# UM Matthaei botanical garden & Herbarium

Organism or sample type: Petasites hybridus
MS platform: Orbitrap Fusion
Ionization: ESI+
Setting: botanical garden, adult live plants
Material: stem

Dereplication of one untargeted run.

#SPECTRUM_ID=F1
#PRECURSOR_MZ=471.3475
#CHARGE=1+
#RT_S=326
(205.159,1.000) C14H21O+, (201.164,0.900) C15H21+, (407.334,0.463), (147.117,0.251) C11H15+, (425.349,0.244), (187.148,0.238) C14H19+,
(189.164,0.193) C14H21+, (219.175,0.151) C15H23O+, (177.164,0.135) C13H21+, (453.342,0.134), (393.279,0.131) C27H37O2+ (loss of C3H10O2), (207.175,0.120) C14H23O+,
(135.117,0.096) C10H15+, (119.086,0.089) C9H11+
$$$$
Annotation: The ion is C30H47O4+. Likely class: Prenol lipids. Confidence 1.00.
Candidates, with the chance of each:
- euscaphic acid, CC1CCC2(C(=O)O)CCC3(C)C(=CCC4C5(C)CC(O)C(O)C(C)(C)C5CCC43C)C2C1(C)O as [M+H-H2O]+ (0.30)
- Goreishic acid I, CC1=C2C3=CCC4C5(C)CC(O)C(O)C(C)(C)C5CCC4(C)C3(C)CCC2(C(=O)O)CCC1C as [M+H]+ (0.04)
- 3-Oxopomolic acid, CC1CCC2(C(=O)O)CCC3(C)C(=CCC4C5(C)CCC(=O)C(C)(C)C5CCC43C)C2C1(C)O as [M+H]+ (0.03)
- other (0.63)

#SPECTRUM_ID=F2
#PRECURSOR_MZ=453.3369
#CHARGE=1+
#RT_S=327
(453.338,1.000) C30H45O3+ (precursor), (407.332,0.945) C29H43O+ (loss of CH2O2), (201.164,0.803) C15H21+, (189.164,0.591) C14H21+, (393.279,0.486) C27H37O2+ (loss of C3H8O), (187.148,0.345) C14H19+,
(205.159,0.334) C14H21O+, (215.180,0.230) C16H23+, (203.180,0.204) C15H23+, (95.086,0.195) C7H11+, (173.133,0.183) C13H17+, (435.330,0.177),
(175.148,0.177) C13H19+, (161.133,0.172) C12H17+
$$$$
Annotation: The ion is C30H45O3+. Likely class: Prenol lipids. Confidence 1.00.

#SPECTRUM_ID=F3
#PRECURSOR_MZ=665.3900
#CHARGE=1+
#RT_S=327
(485.327,1.000) C30H45O5+, (279.159,0.977) C16H23O4+, (205.159,0.792) C14H21O+, (467.316,0.724) C30H43O4+, (207.175,0.562) C14H23O+, (187.148,0.438) C14H19+,
(189.164,0.349) C14H21+, (439.322,0.292) C29H43O3+, (263.166,0.277) C16H23O3+, (233.154,0.210) C15H21O2+, (455.316,0.200) C29H43O4+, (421.311,0.183) C29H41O2+,
(503.338,0.157) C30H47O6+, (409.310,0.153) C28H41O2+
$$$$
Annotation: C36H57O11+; most likely C36H56O11 as [M+H]+. No structure assigned. Likely class: Prenol lipids. Confidence 0.91.

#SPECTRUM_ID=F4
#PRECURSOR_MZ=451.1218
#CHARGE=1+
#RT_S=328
(451.122,1.000) C19H24NaO11+ (precursor), (407.132,0.433) C18H24NaO9+ (loss of CO2), (203.068,0.149) C10H12NaO3+, (271.043,0.082) C9H12NaO8+, (365.122,0.052) C16H22NaO8+ (loss of C3H2O3), (227.053,0.036) C8H12NaO6+,
(202.060,0.020), (201.164,0.019) C15H21+, (405.315,0.019), (366.092,0.016), (412.034,0.015)
$$$$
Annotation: C19H24NaO11+; most likely C19H24O11 as [M+Na]+. No structure assigned. Likely class: Organooxygen compounds. Confidence 0.96.

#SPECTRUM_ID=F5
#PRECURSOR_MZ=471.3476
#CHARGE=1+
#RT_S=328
(205.159,1.000) C14H21O+, (201.164,0.901) C15H21+, (407.332,0.426) C29H43O+ (loss of CH2O2 + H2O), (425.344,0.321) C29H45O2+ (loss of CH2O2), (147.117,0.294) C11H15+, (187.148,0.283) C14H19+,
(453.338,0.209) C30H45O3+ (loss of H2O), (219.175,0.202) C15H23O+, (471.350,0.177) C30H47O4+ (precursor), (207.175,0.163) C14H23O+, (189.164,0.159) C14H21+, (177.164,0.137) C13H21+,
(435.330,0.113), (353.284,0.095) C25H37O+
$$$$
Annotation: The ion is C30H47O4+. Likely class: Prenol lipids. Confidence 1.00.

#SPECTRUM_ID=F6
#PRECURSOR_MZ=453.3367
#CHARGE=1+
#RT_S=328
(453.338,1.000) C30H45O3+ (precursor), (189.164,0.682) C14H21+, (201.164,0.629) C15H21+, (407.332,0.524) C29H43O+ (loss of CH2O2), (187.148,0.296) C14H19+, (205.159,0.245) C14H21O+,
(203.179,0.218) C15H23+, (435.330,0.197), (199.148,0.179) C15H19+, (175.148,0.176) C13H19+, (135.117,0.168) C10H15+, (147.117,0.159) C11H15+,
(145.101,0.147) C11H13+, (173.132,0.145) C13H17+
$$$$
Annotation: The ion is C30H45O3+. Confidence 1.00.

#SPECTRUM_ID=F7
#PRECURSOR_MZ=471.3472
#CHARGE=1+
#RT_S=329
(205.159,1.000) C14H21O+, (201.164,0.898) C15H21+, (407.331,0.576) C29H43O+ (loss of CH2O2 + H2O), (425.340,0.344) C29H45O2+ (loss of CH2O2), (187.148,0.291) C14H19+, (147.117,0.250) C11H15+,
(453.341,0.242), (189.163,0.223), (219.174,0.203) C15H23O+, (471.345,0.182) C30H47O4+ (precursor), (207.175,0.142) C14H23O+, (107.086,0.127) C8H11+,
(177.164,0.124) C13H21+, (203.180,0.124) C15H23+
$$$$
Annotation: The ion is C30H47O4+. Likely class: Prenol lipids. Confidence 1.00.

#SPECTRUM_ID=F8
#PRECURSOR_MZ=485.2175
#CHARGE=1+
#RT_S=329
(383.149,1.000) C22H23O6+, (368.125,0.147) C21H20O6+•, (351.123,0.144) C21H19O5+, (291.101,0.086) C19H15O3+, (323.127,0.075) C20H19O4+, (229.086,0.067) C14H13O3+,
(319.097,0.057), (263.107,0.036), (336.099,0.036), (167.070,0.035), (231.101,0.031), (337.108,0.029),
(249.150,0.027), (57.071,0.024)
$$$$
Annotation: The ion is C27H33O8+. Confidence 0.94.

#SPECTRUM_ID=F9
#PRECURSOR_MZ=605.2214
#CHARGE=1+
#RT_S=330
(605.221,1.000) C28H38NaO13+ (precursor), (443.168,0.307) C22H28NaO8+, (381.117,0.140), (395.132,0.122) C17H24NaO9+, (216.075,0.098) C11H13NaO3+•, (205.048,0.070) C9H10NaO4+,
(249.074,0.047) C11H14NaO5+, (367.099,0.022) C15H20NaO9+, (411.128,0.021), (575.210,0.019) C27H36NaO12+ (loss of CH2O), (185.042,0.015) C6H10NaO5+, (341.750,0.015),
(122.082,0.012), (67.917,0.010)
$$$$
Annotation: C28H38NaO13+; most likely C28H38O13 as [M+Na]+. No structure assigned. Likely class: Lignan glycosides. Confidence 0.99.
Candidates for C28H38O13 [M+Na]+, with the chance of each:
- C=CCc1cc(OC)c(OC(CO)C(O)c2cc(OC)c(OC3OC(CO)C(O)C(O)C3O)c(OC)c2)c(OC)c1 (in silico) (0.11)
- other (0.89)

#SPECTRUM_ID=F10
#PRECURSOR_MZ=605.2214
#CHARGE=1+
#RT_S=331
(605.221,1.000) C28H38NaO13+ (precursor), (443.168,0.301) C22H28NaO8+, (381.116,0.124) C16H22NaO9+, (395.132,0.107), (216.076,0.094) C11H13NaO3+•, (205.047,0.069) C9H10NaO4+,
(249.074,0.034) C11H14NaO5+, (411.129,0.021), (367.100,0.019) C15H20NaO9+, (217.082,0.016), (393.117,0.014), (595.753,0.011),
(237.210,0.011), (220.979,0.011)
$$$$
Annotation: C28H38NaO13+; most likely C28H38O13 as [M+Na]+. No structure assigned. Likely class: Lignan glycosides. Confidence 0.99.
Candidates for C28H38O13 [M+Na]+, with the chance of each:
- C=CCc1cc(OC)c(OC(CO)C(O)c2cc(OC)c(OC3OC(CO)C(O)C(O)C3O)c(OC)c2)c(OC)c1 (in silico) (0.11)
- other (0.89)

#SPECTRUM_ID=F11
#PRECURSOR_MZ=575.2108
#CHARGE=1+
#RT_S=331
(575.210,1.000) C27H36NaO12+ (precursor), (216.076,0.126) C11H13NaO3+•, (413.157,0.106) C21H26NaO7+, (351.107,0.086), (365.121,0.068) C16H22NaO8+, (221.124,0.041),
(534.140,0.040), (524.381,0.037), (72.899,0.027)
$$$$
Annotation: C27H36NaO12+; most likely C27H36O12 as [M+Na]+. No structure assigned. Likely class: Lignan glycosides. Confidence 0.91.
Candidates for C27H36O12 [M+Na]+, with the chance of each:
- C=CCc1cc(OC)c(OC(CO)C(O)c2ccc(OC3OC(CO)C(O)C(O)C3O)c(OC)c2)c(OC)c1 (in silico) (0.17)
- COCC=Cc1ccc(OC(CO)C(O)c2ccc(OC3OC(CO)C(O)C(O)C3O)c(OC)c2)c(OC)c1 (0.13)
- other (0.70)

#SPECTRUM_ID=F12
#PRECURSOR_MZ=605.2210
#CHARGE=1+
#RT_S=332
(605.221,1.000) C28H38NaO13+ (precursor), (216.076,0.156) C11H13NaO3+•, (395.147,0.132) C21H24NaO6+, (203.053,0.082) C6H12NaO6+, (217.084,0.051) C11H14NaO3+, (411.128,0.048),
(201.037,0.043) C6H10NaO6+, (233.079,0.039) C11H14NaO4+, (185.042,0.027) C6H10NaO5+, (113.021,0.023) C3H6NaO3+, (232.070,0.020) C11H13NaO4+•, (425.158,0.018) C22H26NaO7+,
(231.064,0.018), (443.167,0.014) C22H28NaO8+
$$$$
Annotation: C28H38NaO13+; most likely C28H38O13 as [M+Na]+. No structure assigned. Confidence 0.97.
Candidates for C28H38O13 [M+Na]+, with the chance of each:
- CC=Cc1cc(OC)c(OC(CO)C(OC2OC(CO)C(O)C(O)C2O)c2cc(OC)c(O)c(OC)c2)c(OC)c1 (in silico) (0.13)
- other (0.87)
